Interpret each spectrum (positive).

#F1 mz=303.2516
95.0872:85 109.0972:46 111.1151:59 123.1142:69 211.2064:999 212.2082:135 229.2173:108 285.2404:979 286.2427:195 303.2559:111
[M+H]+ of C17H34O4. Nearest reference: MG 14:0; the fit is partial. Belongs to monoacylglycerol. It comes off at 6.5 min.
Assigned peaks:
95.0872 = C7H11+
111.1151 = C8H15+
211.2064 = C14H27O+
229.2173 = C14H29O2+
285.2404 = C17H33O3+
303.2559 = C17H35O4+ (precursor)

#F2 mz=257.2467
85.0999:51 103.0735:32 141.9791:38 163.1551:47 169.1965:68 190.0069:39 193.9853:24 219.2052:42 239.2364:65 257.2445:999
Likely formula C16H32O2 ([M+H]+, ion C16H33O2+). It comes off at 7.2 min.
Ranked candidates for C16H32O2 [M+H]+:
Methyl pentadecanoate, CCCCCCCCCCCCCCC(=O)OC: 0.30
Tetradecyl acetate, CCCCCCCCCCCCCCOC(C)=O: 0.10
Palmitic acid, CCCCCCCCCCCCCCCC(=O)O: 0.07
3-hydroxyhexadecan-4-one, CCCCCCCCCCCCC(=O)C(O)CC: 0.05
none of these: 0.48
Assigned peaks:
85.0999 = C6H13+
103.0735 = C5H11O2+
169.1965 = C12H25+
239.2364 = C16H31O+
257.2445 = C16H33O2+ (precursor)

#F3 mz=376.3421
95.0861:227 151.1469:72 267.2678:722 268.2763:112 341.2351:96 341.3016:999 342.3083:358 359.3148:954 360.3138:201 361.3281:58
Ion formula C21H46NO4+; adduct and structure open. Class: Glycerolipids. It comes off at 7.9 min.
Assigned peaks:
95.0861 = C7H11+
151.1469 = C11H19+
267.2678 = C18H35O+
341.3016 = C21H41O3+
359.3148 = C21H43O4+
360.3138 = C20H42NO4+

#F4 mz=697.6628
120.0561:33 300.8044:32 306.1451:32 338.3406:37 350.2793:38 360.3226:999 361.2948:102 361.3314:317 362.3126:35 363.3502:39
Ion formula C44H86N2NaO2+; adduct and structure open. It comes off at 8.5 min.

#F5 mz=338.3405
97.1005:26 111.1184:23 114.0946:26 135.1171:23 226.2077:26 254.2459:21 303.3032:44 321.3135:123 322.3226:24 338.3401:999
Ion formula C22H44NO+; adduct and structure open. It comes off at 8.5 min.
Assigned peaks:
97.1005 = C7H13+
111.1184 = C8H15+
135.1171 = C10H15+
254.2459 = C16H32NO+
303.3032 = C22H39+
321.3135 = C22H41O+
338.3401 = C22H44NO+ (precursor)

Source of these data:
Species: Staphylococcus hominis
MS platform: maXis
Setting: healthy human skin isolate
Extract: methanol
Medium: Tryptic Soy Broth
Material: bacterial culture supernatant extract
Data set: Staphylococcus healthy skin isolates
